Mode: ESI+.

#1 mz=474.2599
81.0706 = 9 (C6H9+)
83.0863 = 8 (C6H11+)
93.0703 = 3
95.0861 = 8 (C7H11+)
97.1018 = 9 (C7H13+)
107.0858 = 3
109.1018 = 4 (C8H13+)
120.9665 = 87
121.1016 = 10 (C9H13+)
135.1172 = 7 (C10H15+)
145.9979 = 4 (C2H6NNaO3P+)
149.1328 = 4 (C11H17+)
164.0086 = 70 (C2H8NNaO4P+)
195.0037 = 5 (C3H9NaO6P+)
219.2111 = 3
311.2585 = 100 (C19H35O3+)
333.2411 = 8 (C19H34NaO3+)
431.2175 = 73 (C19H37NaO7P+)
474.2596 = 38 (C21H42NNaO7P+ precursor)
Assignment: Ion C21H42NNaO7P+, likely [M+Na]+ of C21H42NO7P; structure open. RT 6.2 min.

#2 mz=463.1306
91.0581 = 11 (C4H11S+)
129.0549 = 4 (C6H9O3+)
149.0455 = 6
167.0560 = 15
223.0640 = 55
223.1334 = 11
225.0433 = 51
227.0226 = 8
281.0516 = 8 (C16H7F2N2O+)
283.0309 = 11
285.0103 = 12
297.0826 = 4
299.0620 = 100 (C16H9F2N2O2+)
335.2593 = 6
355.0700 = 17
359.0287 = 6 (C17H9F2N2O3S+)
422.2393 = 8
Assignment: Ion formula C23H22F3N2O3S+; adduct and structure open. RT 6.9 min.

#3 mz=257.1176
81.0343 = 1
91.0549 = 4 (C7H7+)
98.0606 = 3
105.0340 = 1
113.0602 = 31 (C6H9O2+)
115.0546 = 1 (C9H7+)
117.0704 = 3 (C9H9+)
126.0552 = 2
141.0702 = 1 (C11H9+)
143.0495 = 1
145.0651 = 10 (C10H9O+)
159.0807 = 1
169.0651 = 1
171.0443 = 21 (C11H7O2+)
179.0706 = 5 (C10H11O3+)
187.0756 = 3 (C12H11O2+)
189.0550 = 1 (C11H9O3+)
201.1276 = 2 (C14H17O+)
211.1442 = 2
257.1176 = 100 (C16H17O3+ precursor)
Assignment: Ion formula C16H17O3+; adduct and structure open. RT 6.2 min.

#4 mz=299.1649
81.0343 = 1 (C5H5O+)
81.0705 = 4 (C6H9+)
83.0862 = 4 (C6H11+)
85.1019 = 7 (C6H13+)
86.0974 = 2
91.0548 = 4 (C7H7+)
95.0861 = 10 (C7H11+)
97.1021 = 4 (C7H13+)
99.0449 = 1 (C5H7O2+)
109.1014 = 3 (C8H13+)
111.1175 = 2 (C8H15+)
113.0966 = 6 (C7H13O+)
117.0704 = 3 (C9H9+)
133.1013 = 2 (C10H13+)
145.0651 = 6 (C10H9O+)
154.0867 = 2
155.1069 = 17 (C9H15O2+)
171.0443 = 16 (C11H7O2+)
187.0762 = 2 (C12H11O2+)
221.1185 = 3 (C13H17O3+)
258.1045 = 1
299.1647 = 100 (C19H23O3+ precursor)
Assignment: Ion formula C19H23O3+; adduct and structure open. RT 6.6 min.

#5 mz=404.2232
91.0548 = 8 (C7H7+)
105.0342 = 6 (C7H5O+)
105.0704 = 54 (C8H9+)
121.0653 = 4 (C8H9O+)
193.1018 = 3
217.1015 = 14 (C17H13+)
218.0730 = 3
219.0812 = 6 (C16H11O+)
219.1170 = 8 (C17H15+)
221.0964 = 4
232.0887 = 4
237.0914 = 4
245.0965 = 37 (C18H13O+)
255.1172 = 7 (C20H15+)
281.1330 = 8
295.1486 = 33 (C23H19+)
305.1329 = 15 (C24H17+)
323.1435 = 100 (C24H19O+)
341.1541 = 37 (C24H21O2+)
Assignment: Ion C26H30NO3+, likely [M+NH4]+ of C26H26O3; structure open. RT 6.5 min.

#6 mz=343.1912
81.0706 = 3
105.0340 = 11 (C7H5O+)
163.0755 = 14 (C10H11O2+)
167.0703 = 3
211.1329 = 6 (C12H19O3+)
223.1332 = 100 (C13H19O3+)
343.1908 = 11 (C21H27O4+ precursor)
Assignment: Ion formula probably C21H27O4+. RT 6.6 min.

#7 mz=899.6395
76.0402 = 4 (C2H6NO2+)
158.0817 = 3
161.1327 = 3
215.1790 = 4 (C16H23+)
321.2577 = 10 (C24H33+)
339.2685 = 16 (C24H35O+)
414.3007 = 100 (C26H40NO3+)
432.3113 = 16 (C26H42NO4+)
450.3218 = 9 (C26H44NO5+)
Assignment: Ion formula C52H87N2O10+; adduct and structure open. Likely class: Steroids and steroid derivatives. RT 6.1 min.
Chance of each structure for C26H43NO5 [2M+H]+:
  glycodeoxycholic acid, CC(CCC(=O)NCC(=O)O)C1CCC2C3CCC4CC(O)CCC4(C)C3CC(O)C12C, p=30%
  Glycoursodeoxycholic acid, CC(CCC(=O)NCC(=O)O)C1CCC2C3C(O)CC4CC(O)CCC4(C)C3CCC12C, p=29%
  Glycohyodeoxycholic acid, CC(CCC(=O)NCC(=O)O)C1CCC2C3CC(O)C4CC(O)CCC4(C)C3CCC12C, p=4%
  something else, p=37%

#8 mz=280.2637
81.0706 = 86 (C6H9+)
83.0862 = 50 (C6H11+)
93.0705 = 20 (C7H9+)
95.0862 = 94 (C7H11+)
97.1018 = 43 (C7H13+)
100.0763 = 18 (C5H10NO+)
107.0860 = 23 (C8H11+)
109.1017 = 66 (C8H13+)
114.0918 = 19 (C6H12NO+)
121.1016 = 31 (C9H13+)
123.1172 = 38 (C9H15+)
133.1014 = 26 (C10H13+)
135.1171 = 25 (C10H15+)
137.1327 = 19 (C10H17+)
147.1170 = 24 (C11H15+)
149.1328 = 23 (C11H17+)
161.1327 = 22
163.1483 = 21 (C12H19+)
175.1485 = 19
245.2267 = 72 (C18H29+)
263.2372 = 100 (C18H31O+)
280.2638 = 63 (C18H34NO+ precursor)
Assignment: Ion formula C18H34NO+; adduct and structure open. RT 6.9 min.

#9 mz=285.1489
81.0342 = 1 (C5H5O+)
81.0706 = 1 (C6H9+)
91.0549 = 3 (C7H7+)
95.0862 = 1 (C7H11+)
99.0447 = 1 (C5H7O2+)
99.0810 = 7 (C6H11O+)
115.0547 = 1 (C9H7+)
117.0703 = 3 (C9H9+)
141.0697 = 1 (C11H9+)
141.0912 = 23 (C8H13O2+)
143.0491 = 1
145.0650 = 8 (C10H9O+)
169.0653 = 1
171.0442 = 16 (C11H7O2+)
187.0755 = 2 (C12H11O2+)
189.0548 = 1 (C11H9O3+)
207.1019 = 4 (C12H15O3+)
229.1593 = 1 (C16H21O+)
285.1489 = 100 (C18H21O3+ precursor)
Assignment: Ion formula C18H21O3+; adduct and structure open. Likely class: Pyrans. RT 6.5 min.

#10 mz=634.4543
85.1019 = 22 (C6H13+ from *CCCCCC)
87.0447 = 16 (C4H7O2+)
89.0604 = 100 (C4H9O2+ from *CCOCCO)
121.0653 = 25 (C8H9O+)
131.0705 = 12 (C6H11O3+)
133.0861 = 70 (C6H13O3+ from *CCOCCOCCO)
135.0810 = 6 (C9H11O+)
147.0809 = 12 (C10H11O+)
149.0963 = 6 (C10H13O+)
165.0915 = 19 (C10H13O2+)
175.0964 = 6 (C8H15O4+)
177.1124 = 21 (C8H17O4+ from *CCOCCOCCOCCO)
209.1176 = 5 (C12H17O3+)
221.1385 = 6 (C10H21O5+ from *CCOCCOCCOCCOCCO)
247.2056 = 29 (C17H27O+ from *CCOc1ccc(CCCCCCCCC)cc1)
291.2320 = 34 (C19H31O2+ from *CCOCCOc1ccc(CCCCCCCCC)cc1)
307.8180 = 6
307.8460 = 5
335.2601 = 5 (C21H35O3+ from *CCOCCOCCOc1ccc(CCCCCCCCC)cc1)
491.2820 = 5
617.4237 = 11 (C33H61O10+)
634.4524 = 5 (C33H64NO10+ precursor)
Assignment: C33H60O10, seen as [M+NH4]+. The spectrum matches Nonoxynol-9, CCCCCCCCCc1ccc(OCCOCCOCCOCCOCCOCCOCCOCCOCCO)cc1 (MSI level 2). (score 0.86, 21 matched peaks). RT 6.7 min.

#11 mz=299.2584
81.0706 = 94 (C6H9+)
83.0863 = 74 (C6H11+)
85.1018 = 26 (C6H13+)
95.0861 = 100 (C7H11+)
97.1017 = 77 (C7H13+)
105.0703 = 23 (C8H9+)
107.0860 = 23 (C8H11+)
109.1016 = 62 (C8H13+)
111.1172 = 35 (C8H15+)
121.1018 = 22 (C9H13+)
123.1173 = 38 (C9H15+)
133.1014 = 31 (C10H13+)
141.1277 = 37 (C9H17O+)
147.1173 = 22 (C11H15+)
149.1330 = 22 (C11H17+)
154.0867 = 25
155.1433 = 28 (C10H19O+)
161.1328 = 29 (C12H17+)
245.2270 = 57 (C18H29+)
253.2521 = 22 (C17H33O+)
263.2382 = 39 (C18H31O+)
299.2564 = 43 (C18H35O3+ precursor)
Assignment: Formula only (level 4): ion C18H35O3+; adduct uncertain. RT 6.4 min.

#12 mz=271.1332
81.0706 = 3 (C6H9+)
83.0862 = 2 (C6H11+)
85.0654 = 9 (C5H9O+)
91.0549 = 4 (C7H7+)
95.0861 = 3 (C7H11+)
97.1019 = 2 (C7H13+)
105.0703 = 2 (C8H9+)
109.1017 = 2 (C8H13+)
112.0761 = 7
117.0704 = 3 (C9H9+)
123.1174 = 2 (C9H15+)
127.0757 = 26 (C7H11O2+)
140.0710 = 4
145.0652 = 8 (C10H9O+)
171.0443 = 17 (C11H7O2+)
187.0760 = 2 (C12H11O2+)
193.0861 = 4 (C11H13O3+)
212.1476 = 3
217.1950 = 2
225.1470 = 2
230.1591 = 3
271.1331 = 100 (C17H19O3+ precursor)
Assignment: Ion C17H19O3+, likely [M+H]+ of C17H18O3; structure open. RT 6.4 min.

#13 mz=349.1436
91.0549 = 5 (C7H7+)
105.0340 = 28 (C7H5O+)
105.0704 = 100 (C8H9+)
134.0968 = 6
155.0857 = 8 (C12H11+)
183.0808 = 8 (C13H11O+)
190.1593 = 71
211.0757 = 9 (C14H11O2+)
285.1283 = 9 (C21H17O+)
303.1393 = 6 (C21H19O2+)
Assignment: Ion formula C22H21O4+; adduct and structure open. RT 6.3 min.

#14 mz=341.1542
91.0548 = 12 (C7H7+)
103.0548 = 4
105.0341 = 8 (C7H5O+)
105.0704 = 100 (C8H9+)
121.0652 = 4 (C8H9O+)
191.0857 = 5 (C15H11+)
203.0855 = 4
204.0936 = 6
217.1015 = 23 (C17H13+)
218.0728 = 10
219.0815 = 10 (C16H11O+)
219.1169 = 12 (C17H15+)
232.0884 = 8
245.0964 = 48 (C18H13O+)
255.1175 = 5 (C20H15+)
280.1251 = 4
281.1324 = 11 (C22H17+)
295.1483 = 19 (C23H19+)
305.1326 = 15 (C24H17+)
308.1188 = 4
323.1435 = 62 (C24H19O+)
341.1527 = 4 (C24H21O2+ precursor)
Assignment: Ion formula C24H21O2+; adduct and structure open. RT 6.5 min.

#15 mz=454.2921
86.0972 = 4
136.1125 = 4 (C9H14N+)
178.1228 = 3
181.1337 = 3
195.1496 = 10 (C11H19N2O+)
241.1549 = 6 (C12H21N2O3+)
249.1964 = 38 (C15H25N2O+)
263.2123 = 6 (C16H27N2O+)
295.2020 = 100 (C16H27N2O3+)
309.2177 = 28 (C17H29N2O3+)
Assignment: Ion C23H40N3O6+, likely [M+H]+ of C23H39N3O6; structure open. RT 5.9 min.

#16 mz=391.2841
105.0704 = 5 (C8H9+)
107.0860 = 4 (C8H11+)
119.0859 = 4 (C9H11+)
133.1014 = 5 (C10H13+)
145.1014 = 7 (C11H13+)
147.1170 = 5 (C11H15+)
149.0235 = 8 (C8H5O3+)
159.1170 = 8 (C12H15+)
161.1326 = 4 (C12H17+)
177.0885 = 5
185.1328 = 4 (C14H17+)
199.1484 = 6 (C15H19+)
207.0991 = 4
209.1327 = 5 (C16H17+)
213.1640 = 13 (C16H21+)
227.1437 = 5
227.1792 = 5 (C17H23+)
245.1539 = 8 (C16H21O2+)
319.2423 = 7 (C24H31+)
337.2528 = 9 (C24H33O+)
355.2635 = 100 (C24H35O2+)
373.2740 = 8 (C24H37O3+)
Assignment: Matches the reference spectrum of cholic acid. Formula C24H40O5, ion [M+H-H2O]+, structure CC(CCC(=O)O)C1CCC2C3C(O)CC4CC(O)CCC4(C)C3CC(O)C12C. Ambiguous: 1,3,12-Trihydroxycholan-24-oic acid (CC(CCC(=O)O)C1CCC2C3CCC4CC(O)CC(O)C4(C)C3CC(O)C12C) fits too. RT 5.9 min.

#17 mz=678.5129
81.0706 = 13 (C6H9+)
83.0862 = 9 (C6H11+)
85.1019 = 11 (C6H13+)
95.0862 = 20 (C7H11+)
97.1020 = 7 (C7H13+)
109.1016 = 13 (C8H13+)
111.1173 = 4 (C8H15+)
123.1167 = 4 (C9H15+)
137.1326 = 3
268.2652 = 3
537.4883 = 100 (C34H65O4+)
Assignment: Ion formula C36H73NO8P+; adduct and structure open. RT 6.9 min.

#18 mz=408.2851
164.1071 = 4
178.1230 = 19 (C11H16NO+)
180.1387 = 4 (C11H18NO+)
195.1494 = 17 (C11H19N2O+)
249.1964 = 45 (C15H25N2O+)
263.2121 = 100 (C16H27N2O+)
Assignment: Ion formula C22H38N3O4+; adduct and structure open. RT 6.1 min.

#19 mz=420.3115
91.0549 = 4 (C7H7+)
119.0495 = 8 (C8H7O+)
123.0444 = 8 (C7H7O2+)
136.0759 = 100 (C8H10NO+)
147.0443 = 8 (C9H7O2+)
165.0548 = 64 (C9H9O3+)
182.0815 = 92 (C9H12NO3+)
Assignment: C25H41NO4, seen as [M+H]+. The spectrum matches Tyr-C16:0, C(CCCCCCCCCCC)CCCC(=O)NC(Cc1ccc(O)cc1)C(=O)O (MSI level 2). Chain isomers are possible. RT 6.9 min.

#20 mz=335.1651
91.0548 = 21 (C7H7+)
105.0340 = 45 (C7H5O+)
105.0704 = 100 (C8H9+)
116.0710 = 6
117.0702 = 23 (C9H9+)
129.0701 = 10 (C10H9+)
143.0859 = 16 (C11H11+)
155.0856 = 54 (C12H11+)
167.0856 = 12 (C13H11+)
169.1017 = 13 (C13H13+)
176.0822 = 15
176.1438 = 12
190.1594 = 14
193.1021 = 14 (C15H13+)
195.0803 = 9 (C14H11O+)
213.0910 = 18 (C14H13O2+)
271.1481 = 19 (C21H19+)
273.1647 = 7 (C21H21+)
290.2111 = 7
299.1433 = 6 (C22H19O+)
317.1539 = 5 (C22H21O2+)
335.1664 = 35 (C22H23O3+ precursor)
Assignment: Ion formula C22H23O3+; adduct and structure open. RT 6.4 min.

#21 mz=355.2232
86.0972 = 9 (C5H12N+)
128.0710 = 28 (C6H10NO2+)
142.0866 = 5 (C7H12NO2+)
150.1281 = 10 (C10H16N+)
196.1336 = 100 (C11H18NO2+)
210.1492 = 16 (C12H20NO2+)
309.2177 = 15 (C17H29N2O3+)
Assignment: Ion C18H31N2O5+, likely [M+H]+ of C18H30N2O5; structure open. RT 5.7 min.

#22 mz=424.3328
159.1170 = 100 (C12H15+)
161.1326 = 80 (C12H17+)
219.1495 = 25 (C13H19N2O+)
221.1652 = 10 (C13H21N2O+)
379.2745 = 51 (C25H35N2O+)
Assignment: Ion formula C27H42N3O+; adduct and structure open. RT 6.8 min.

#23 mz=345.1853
91.0548 = 21 (C7H7+)
105.0340 = 20 (C7H5O+)
105.0704 = 16 (C8H9+)
107.0496 = 8 (C7H7O+)
117.0703 = 9 (C9H9+)
129.0702 = 12 (C10H9+)
131.0858 = 100 (C10H11+)
133.0651 = 12 (C9H9O+)
145.0650 = 12 (C10H9O+)
147.0807 = 9 (C10H11O+)
193.1014 = 5 (C15H13+)
209.0963 = 9 (C15H13O+)
223.1120 = 20 (C16H15O+)
233.1327 = 14 (C18H17+)
251.1433 = 14 (C18H19O+)
Assignment: Ion formula probably C24H25O2+. RT 6.7 min.

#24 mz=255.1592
95.0861 = 4 (C7H11+)
109.1016 = 14 (C8H13+)
125.0964 = 4
135.0807 = 3
137.0963 = 5 (C9H13O+)
139.0755 = 11 (C8H11O2+)
149.1327 = 10 (C11H17+)
151.1483 = 10 (C11H19+)
167.1432 = 8 (C11H19O+)
191.1433 = 3
193.1590 = 3
195.1382 = 100 (C12H19O2+)
214.1634 = 10
255.1589 = 13 (C14H23O4+ precursor)
Assignment: Ion formula C14H23O4+; adduct and structure open. RT 5.8 min.

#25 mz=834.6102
213.1638 = 3
245.1546 = 4
319.2420 = 5 (C24H31+)
337.2528 = 6 (C24H33O+)
355.2635 = 100 (C24H35O2+)
373.2741 = 58 (C24H37O3+)
391.2844 = 4
426.3218 = 14 (C24H44NO5+)
Assignment: Ion formula C48H84NO10+; adduct and structure open. RT 5.9 min.

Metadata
Species: Alteromonas
Instrument: Q Exactive
Sample: medium: iron-supplemented medium; genotype: wild type; extract: PPL SPE, not acidified
Dataset: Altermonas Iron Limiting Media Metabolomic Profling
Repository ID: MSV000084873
